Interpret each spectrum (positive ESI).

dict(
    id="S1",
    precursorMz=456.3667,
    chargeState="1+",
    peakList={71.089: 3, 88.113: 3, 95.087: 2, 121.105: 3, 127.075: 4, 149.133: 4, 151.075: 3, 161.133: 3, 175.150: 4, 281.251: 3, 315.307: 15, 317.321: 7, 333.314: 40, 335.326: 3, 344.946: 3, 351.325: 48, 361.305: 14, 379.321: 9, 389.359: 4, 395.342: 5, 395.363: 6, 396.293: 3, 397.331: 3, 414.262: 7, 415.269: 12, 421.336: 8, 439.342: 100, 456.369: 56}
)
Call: Ion C26H50NO5+, likely [M+NH4]+ of C26H46O5; structure open. Retention time: 239 s.
Chance of each structure for C26H46O5 [M+NH4]+: CCCCCCCCCCCCCCCCCC=C1CC(CO)(COC(C)=O)OC1=O 0.46 | other 0.54
Peak formulas, by exact mass: m/z 317.321 C23H41+ | m/z 333.314 C23H41O+ | m/z 351.325 C23H43O2+ | m/z 379.321 C24H43O3+ | m/z 439.342 C26H47O5+ | m/z 456.369 C26H50NO5+ precursor

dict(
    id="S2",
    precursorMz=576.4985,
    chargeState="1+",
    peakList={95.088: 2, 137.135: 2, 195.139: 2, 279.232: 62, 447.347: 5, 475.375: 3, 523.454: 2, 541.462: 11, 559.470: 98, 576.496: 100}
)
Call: Ion formula C36H66NO4+; adduct and structure open. Class: Fatty Acyls. Retention time: 240 s.
Peak formulas, by exact mass: m/z 279.232 C18H31O2+ | m/z 447.347 C28H47O4+ | m/z 541.462 C36H61O3+ | m/z 559.470 C36H63O4+ | m/z 576.496 C36H66NO4+ precursor

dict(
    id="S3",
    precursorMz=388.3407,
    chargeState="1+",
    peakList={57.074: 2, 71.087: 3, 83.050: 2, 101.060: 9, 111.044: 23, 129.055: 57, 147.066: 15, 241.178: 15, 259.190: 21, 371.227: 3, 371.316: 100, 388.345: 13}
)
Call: Ion formula C22H46NO4+; adduct and structure open. Class: Fatty Acyls. Retention time: 249 s.
Peak formulas, by exact mass: m/z 101.060 C5H9O2+ | m/z 111.044 C6H7O2+ | m/z 129.055 C6H9O3+ | m/z 147.066 C6H11O4+ | m/z 259.190 C14H27O4+ | m/z 371.316 C22H43O4+ | m/z 388.345 C22H46NO4+ precursor

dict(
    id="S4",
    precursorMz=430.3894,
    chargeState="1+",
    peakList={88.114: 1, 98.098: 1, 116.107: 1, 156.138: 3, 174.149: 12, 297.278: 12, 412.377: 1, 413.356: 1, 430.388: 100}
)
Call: Ion C25H52NO4+, likely [M+H]+ of C25H51NO4; structure open. Class: Fatty Acyls. Retention time: 255 s.
Chance of each structure for C25H51NO4 [M+H]+: CCCCCCCCCCCCCCCC(=O)OC(C)CN(CC(C)O)CC(C)O (in silico) 0.17 | other 0.83
Peak formulas, by exact mass: m/z 116.107 C6H14NO+ | m/z 156.138 C9H18NO+ | m/z 174.149 C9H20NO2+ | m/z 297.278 C19H37O2+ | m/z 412.377 C25H50NO3+ | m/z 430.388 C25H52NO4+ precursor

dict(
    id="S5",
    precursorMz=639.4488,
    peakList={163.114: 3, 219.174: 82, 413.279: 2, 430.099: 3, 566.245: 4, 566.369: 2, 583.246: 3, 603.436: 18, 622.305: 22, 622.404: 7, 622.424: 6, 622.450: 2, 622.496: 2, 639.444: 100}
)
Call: Not annotated. Retention time: 263 s.

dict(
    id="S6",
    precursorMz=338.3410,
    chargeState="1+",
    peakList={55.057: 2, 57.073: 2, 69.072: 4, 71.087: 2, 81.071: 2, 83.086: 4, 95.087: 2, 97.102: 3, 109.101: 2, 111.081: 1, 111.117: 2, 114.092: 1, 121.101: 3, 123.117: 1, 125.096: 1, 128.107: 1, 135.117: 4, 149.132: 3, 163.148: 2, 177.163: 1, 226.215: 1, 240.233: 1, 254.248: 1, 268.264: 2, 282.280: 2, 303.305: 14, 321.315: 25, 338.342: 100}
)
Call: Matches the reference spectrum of FA 22:1 amide: C22H43NO, ion [M+H]+. (fatty acid amide). Retention time: 265 s.
Peak formulas, by exact mass: m/z 81.071 C6H9+ | m/z 83.086 C6H11+ | m/z 95.087 C7H11+ | m/z 97.102 C7H13+ | m/z 109.101 C8H13+ | m/z 111.081 C7H11O+ | m/z 111.117 C8H15+ | m/z 114.092 C6H12NO+ | m/z 121.101 C9H13+ | m/z 123.117 C9H15+ | m/z 125.096 C8H13O+ | m/z 128.107 C7H14NO+ | m/z 135.117 C10H15+ | m/z 149.132 C11H17+ | m/z 163.148 C12H19+ | m/z 177.163 C13H21+ | m/z 226.215 C14H28NO+ | m/z 240.233 C15H30NO+ | m/z 254.248 C16H32NO+ | m/z 303.305 C22H39+ | m/z 321.315 C22H41O+ | m/z 338.342 C22H44NO+ precursor

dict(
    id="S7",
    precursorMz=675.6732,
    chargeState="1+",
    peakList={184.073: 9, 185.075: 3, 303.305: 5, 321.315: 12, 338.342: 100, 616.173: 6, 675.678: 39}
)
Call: Ion formula C44H87N2O2+; adduct and structure open. Retention time: 268 s.
Peak formulas, by exact mass: m/z 303.305 C22H39+ | m/z 321.315 C22H41O+ | m/z 338.342 C22H44NO+ | m/z 675.678 C44H87N2O2+ precursor

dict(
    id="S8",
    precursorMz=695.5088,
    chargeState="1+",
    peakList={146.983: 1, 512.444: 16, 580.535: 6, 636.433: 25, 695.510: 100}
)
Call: Ion C37H73N2NaO6P+, likely [M+Na]+ of C37H73N2O6P; structure open. Class: Sphingolipids. Retention time: 268 s.
Peak formulas, by exact mass: m/z 636.433 C34H64NNaO6P+ | m/z 695.510 C37H73N2NaO6P+ precursor

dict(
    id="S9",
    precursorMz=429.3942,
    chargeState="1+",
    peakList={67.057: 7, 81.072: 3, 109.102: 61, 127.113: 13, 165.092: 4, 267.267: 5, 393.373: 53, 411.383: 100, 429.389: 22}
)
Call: Ion C26H53O4+, likely [M+H]+ of C26H52O4; structure open. Class: Fatty Acyls. Retention time: 273 s.
Peak formulas, by exact mass: m/z 109.102 C8H13+ | m/z 127.113 C8H15O+ | m/z 267.267 C18H35O+ | m/z 393.373 C26H49O2+ | m/z 411.383 C26H51O3+ | m/z 429.389 C26H53O4+ precursor

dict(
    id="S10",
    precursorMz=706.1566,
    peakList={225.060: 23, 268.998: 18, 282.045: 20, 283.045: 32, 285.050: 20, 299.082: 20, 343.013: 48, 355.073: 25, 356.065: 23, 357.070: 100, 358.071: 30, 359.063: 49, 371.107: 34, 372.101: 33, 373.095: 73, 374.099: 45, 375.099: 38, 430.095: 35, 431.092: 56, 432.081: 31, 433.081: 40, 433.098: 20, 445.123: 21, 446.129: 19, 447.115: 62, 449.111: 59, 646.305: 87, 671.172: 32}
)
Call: Unknown. Retention time: 281 s.

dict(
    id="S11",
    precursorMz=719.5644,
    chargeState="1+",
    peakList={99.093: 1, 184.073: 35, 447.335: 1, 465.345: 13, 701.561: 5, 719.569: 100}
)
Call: Ion C39H80N2O7P+, likely [M+H]+ of C39H79N2O7P; structure open. Retention time: 286 s.
Peak formulas, by exact mass: m/z 184.073 C5H15NO4P+ | m/z 465.345 C23H50N2O5P+ | m/z 701.561 C39H78N2O6P+ | m/z 719.569 C39H80N2O7P+ precursor

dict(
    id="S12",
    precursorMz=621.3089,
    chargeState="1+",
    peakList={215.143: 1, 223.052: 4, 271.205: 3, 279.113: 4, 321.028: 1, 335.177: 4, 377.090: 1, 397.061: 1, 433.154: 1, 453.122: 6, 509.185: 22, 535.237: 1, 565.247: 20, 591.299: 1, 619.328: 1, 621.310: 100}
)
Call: Ion C33H51O7P2+, likely [M+H]+ of C33H50O7P2; structure open. Class: Benzene and substituted derivatives. Retention time: 289 s.
Chance of each structure for C33H50O7P2 [M+H]+: CC(C)(C)c1ccc(OP2OCC3(CO2)COP(=O)(Oc2ccc(C(C)(C)C)cc2C(C)(C)C)OC3)c(C(C)(C)C)c1 0.30 | CC(C)(C)c1ccc(OP2(=O)OCC3(CO2)COP(=O)(c2ccc(C(C)(C)C)cc2C(C)(C)C)OC3)c(C(C)(C)C)c1 (in silico) 0.04 | other 0.66
Peak formulas, by exact mass: m/z 215.143 C15H19O+ | m/z 223.052 C11H12O3P+ | m/z 271.205 C19H27O+ | m/z 377.090 C15H23O7P2+ | m/z 397.061 C17H19O7P2+ | m/z 433.154 C19H31O7P2+ | m/z 453.122 C21H27O7P2+ | m/z 509.185 C25H35O7P2+ | m/z 535.237 C28H41O6P2+ | m/z 565.247 C29H43O7P2+ | m/z 621.310 C33H51O7P2+ precursor

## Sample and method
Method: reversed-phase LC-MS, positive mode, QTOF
Run type: pooled QC
Project: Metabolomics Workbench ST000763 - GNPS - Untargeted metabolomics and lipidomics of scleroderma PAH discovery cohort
Keywords: Metabolomics Workbench, ST000763, MS analysis
MassIVE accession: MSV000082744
